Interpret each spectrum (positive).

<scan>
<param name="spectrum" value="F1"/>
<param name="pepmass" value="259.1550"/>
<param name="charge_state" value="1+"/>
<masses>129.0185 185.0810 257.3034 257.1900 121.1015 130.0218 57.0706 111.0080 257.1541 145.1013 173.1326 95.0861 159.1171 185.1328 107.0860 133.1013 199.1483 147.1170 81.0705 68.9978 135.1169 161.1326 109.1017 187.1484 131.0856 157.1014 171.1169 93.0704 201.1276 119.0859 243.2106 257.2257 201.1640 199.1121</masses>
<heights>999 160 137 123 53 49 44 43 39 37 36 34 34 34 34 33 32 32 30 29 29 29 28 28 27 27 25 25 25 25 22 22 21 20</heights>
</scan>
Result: Not annotated. RT = 660 s

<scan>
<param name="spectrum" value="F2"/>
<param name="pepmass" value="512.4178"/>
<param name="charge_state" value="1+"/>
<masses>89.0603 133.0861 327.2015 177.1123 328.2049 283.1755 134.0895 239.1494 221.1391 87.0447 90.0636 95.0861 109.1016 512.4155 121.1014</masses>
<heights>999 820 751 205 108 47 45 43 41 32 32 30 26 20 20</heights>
<ion>"C4H9O2+" "C6H13O3+" "C14H31O8+ (loss of C12H27N)" "C8H17O4+" "" "C12H27O7+" "" "C10H23O6+" "C10H21O5+" "" "" "" "" "C26H58NO8+ (precursor)" ""</ion>
</scan>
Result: C26H58NO8+; most likely C26H54O8 as [M+NH4]+. No structure assigned. Class: Organooxygen compounds. Confidence 0.94. RT = 660 s.
Structure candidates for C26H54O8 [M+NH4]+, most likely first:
  Dodecylheptaglycol, CCCCCCCCCCCCOCCOCCOCCOCCOCCOCCOCCO: 0.30
  CCCCCCCCCCC(C)OCCOCCOCCOCCOCCOCCOCCO (in silico): 0.05
  other: 0.65

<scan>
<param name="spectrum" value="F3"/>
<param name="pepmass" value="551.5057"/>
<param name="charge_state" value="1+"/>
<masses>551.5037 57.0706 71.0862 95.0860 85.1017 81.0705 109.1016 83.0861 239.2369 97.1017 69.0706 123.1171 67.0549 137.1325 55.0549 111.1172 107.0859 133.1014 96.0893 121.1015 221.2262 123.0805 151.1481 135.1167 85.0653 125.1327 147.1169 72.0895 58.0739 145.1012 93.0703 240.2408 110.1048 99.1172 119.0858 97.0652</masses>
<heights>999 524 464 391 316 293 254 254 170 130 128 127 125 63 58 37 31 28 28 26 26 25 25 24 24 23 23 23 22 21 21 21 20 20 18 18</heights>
<ion>"C35H67O4+ (precursor)" "C4H9+" "C5H11+" "C7H11+" "C6H13+" "C6H9+" "C8H13+" "C6H11+" "C16H31O+" "C7H13+" "C5H9+" "C9H15+" "C5H7+" "C10H17+" "C4H7+" "C8H15+" "C8H11+" "C10H13+" "" "C9H13+" "C16H29+" "C8H11O+" "C11H19+" "C10H15+" "C5H9O+" "C9H17+" "C11H15+" "" "" "C11H13+" "C7H9+" "" "" "" "" ""</ion>
</scan>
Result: The ion is C35H67O4+. Class: Glycerolipids. Confidence 1.00. RT = 661 s

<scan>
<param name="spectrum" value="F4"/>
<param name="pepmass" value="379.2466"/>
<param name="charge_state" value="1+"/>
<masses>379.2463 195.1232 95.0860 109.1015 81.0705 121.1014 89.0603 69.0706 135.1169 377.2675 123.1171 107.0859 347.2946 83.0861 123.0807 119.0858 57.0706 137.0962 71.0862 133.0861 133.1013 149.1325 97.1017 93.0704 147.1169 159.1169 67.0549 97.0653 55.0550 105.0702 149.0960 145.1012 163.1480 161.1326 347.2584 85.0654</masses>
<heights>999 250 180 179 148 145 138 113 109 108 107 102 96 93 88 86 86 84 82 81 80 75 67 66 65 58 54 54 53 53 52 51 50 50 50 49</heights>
<ion>"C20H36NaO5+ (precursor)" "C8H19O5+ (loss of C12H17Na)" "C7H11+" "C8H13+" "C6H9+" "C9H13+" "" "C5H9+" "C10H15+" "" "C9H15+" "C8H11+" "" "C6H11+" "C8H11O+" "C9H11+" "C4H9+" "C9H13O+" "C5H11+" "" "C10H13+" "C11H17+" "C7H13+" "C7H9+" "C11H15+" "C12H15+" "C5H7+" "C6H9O+" "C4H7+" "C8H9+" "C10H13O+" "C11H13+" "C12H19+" "C12H17+" "" "C5H9O+"</ion>
</scan>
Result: C20H36NaO5+; most likely C20H36O5 as [M+Na]+. No structure assigned. Confidence 0.95. RT = 662 s

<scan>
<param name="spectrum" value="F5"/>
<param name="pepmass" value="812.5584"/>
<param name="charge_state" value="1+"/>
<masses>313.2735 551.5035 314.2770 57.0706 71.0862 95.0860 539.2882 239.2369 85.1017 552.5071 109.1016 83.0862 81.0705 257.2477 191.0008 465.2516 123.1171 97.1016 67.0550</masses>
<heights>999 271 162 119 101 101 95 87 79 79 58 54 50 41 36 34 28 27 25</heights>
<ion>"C19H37O3+" "C35H67O4+" "" "C4H9+" "C5H11+" "C7H11+" "C25H47O10S+" "C16H31O+" "C6H13+" "" "C8H13+" "C6H11+" "C6H9+" "C16H33O2+" "" "" "" "" ""</ion>
</scan>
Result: SQDG 16:0_16:0, C41H78O12S, [M+NH4]+; sulfoquinovosyldiacylglycerol by its class-specific fragments. The spectrum gives chain length, not branching or attachment site. RT = 662 s

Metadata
Listed for the study as a whole: Synechococcus, environmental samples
Mass spectrometer: Q Exactive HF-X
Preparation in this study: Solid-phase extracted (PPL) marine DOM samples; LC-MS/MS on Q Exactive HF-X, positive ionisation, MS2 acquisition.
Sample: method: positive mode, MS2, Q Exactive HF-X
Title: DOM Interlab-LCMS 2021 - lab 18
MassIVE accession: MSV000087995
